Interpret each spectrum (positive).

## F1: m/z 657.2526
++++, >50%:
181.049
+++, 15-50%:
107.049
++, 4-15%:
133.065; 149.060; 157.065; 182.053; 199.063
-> Level 3: related to the [M+H]+ ion of a known compound, O=C(CCc1ccc(O)cc1)CC(CCc1ccc(O)cc1)OC1OC(COC(=O)C=Cc2ccc(O)cc2)C(O)C(O)C1O, with +H2O2 (+34.0055 Da). That gives C34H40O13 ([M+H]+). Most simply two hydroxyls across a double bond, position undetermined. The link is tentative. tR 3.4 min.
Peak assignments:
  107.049 = C7H7O+
  133.065 = C9H9O+
  149.060 = C9H9O2+
  157.065 = C11H9O+
  181.049 = C9H9O4+

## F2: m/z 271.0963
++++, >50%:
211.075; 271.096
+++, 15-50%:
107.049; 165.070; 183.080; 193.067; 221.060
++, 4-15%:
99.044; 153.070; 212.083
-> The ion is C16H15O4+. Confidence 0.99. tR 3.4 min.
Peak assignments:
  99.044 = C5H7O2+
  107.049 = C7H7O+
  153.070 = C12H9+
  165.070 = C13H9+
  183.080 = C13H11O+ (C3H4O3 lost)
  211.075 = C14H11O2+ (C2H4O2 lost)
  212.083 = C14H12O2+•
  221.060 = C15H9O2+ (CH6O2 lost)
  271.096 = C16H15O4+ (precursor)

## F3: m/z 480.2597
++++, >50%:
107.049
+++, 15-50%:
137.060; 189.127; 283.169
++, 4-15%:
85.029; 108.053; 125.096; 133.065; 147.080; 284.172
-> [M+NH4]+ of C25H34O8. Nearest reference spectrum 2-[1,7-bis(4-hydroxyphenyl)heptan-3-yloxy]-6-(hydroxymethyl)oxane-3,4,5-triol, OCC1OC(OC(CCCCc2ccc(O)cc2)CCc2ccc(O)cc2)C(O)C(O)C1O; the fit is partial, so an isomer is as likely. tR 3.4 min.
Peak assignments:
  85.029 = C4H5O2+
  107.049 = C7H7O+
  133.065 = C9H9O+
  147.080 = C10H11O+
  189.127 = C13H17O+
  283.169 = C19H23O2+

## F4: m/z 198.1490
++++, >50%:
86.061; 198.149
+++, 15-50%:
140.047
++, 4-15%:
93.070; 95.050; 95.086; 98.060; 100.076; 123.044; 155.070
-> The ion is C11H20NO2+. Confidence 0.99. tR 3.4 min.
Peak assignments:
  86.061 = C4H8NO+
  93.070 = C7H9+
  95.050 = C6H7O+
  95.086 = C7H11+
  98.060 = C5H8NO+
  100.076 = C5H10NO+ (C6H10O lost)
  198.149 = C11H20NO2+ (precursor)

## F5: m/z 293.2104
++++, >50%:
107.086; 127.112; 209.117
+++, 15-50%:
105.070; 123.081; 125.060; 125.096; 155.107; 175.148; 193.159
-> The ion is C18H29O3+. Confidence 0.99. tR 3.4 min.
Peak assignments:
  105.070 = C8H9+
  107.086 = C8H11+
  125.060 = C7H9O2+
  127.112 = C8H15O+
  155.107 = C9H15O2+
  175.148 = C13H19+
  193.159 = C13H21O+
  209.117 = C12H17O3+ (C6H12 lost)

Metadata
Listed for the study as a whole: Homo sapiens, environmental samples
Instrument: Orbitrap (Q-Exactive)
Study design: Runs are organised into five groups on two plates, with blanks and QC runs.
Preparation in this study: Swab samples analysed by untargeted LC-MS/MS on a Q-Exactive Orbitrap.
Sample: material: swab
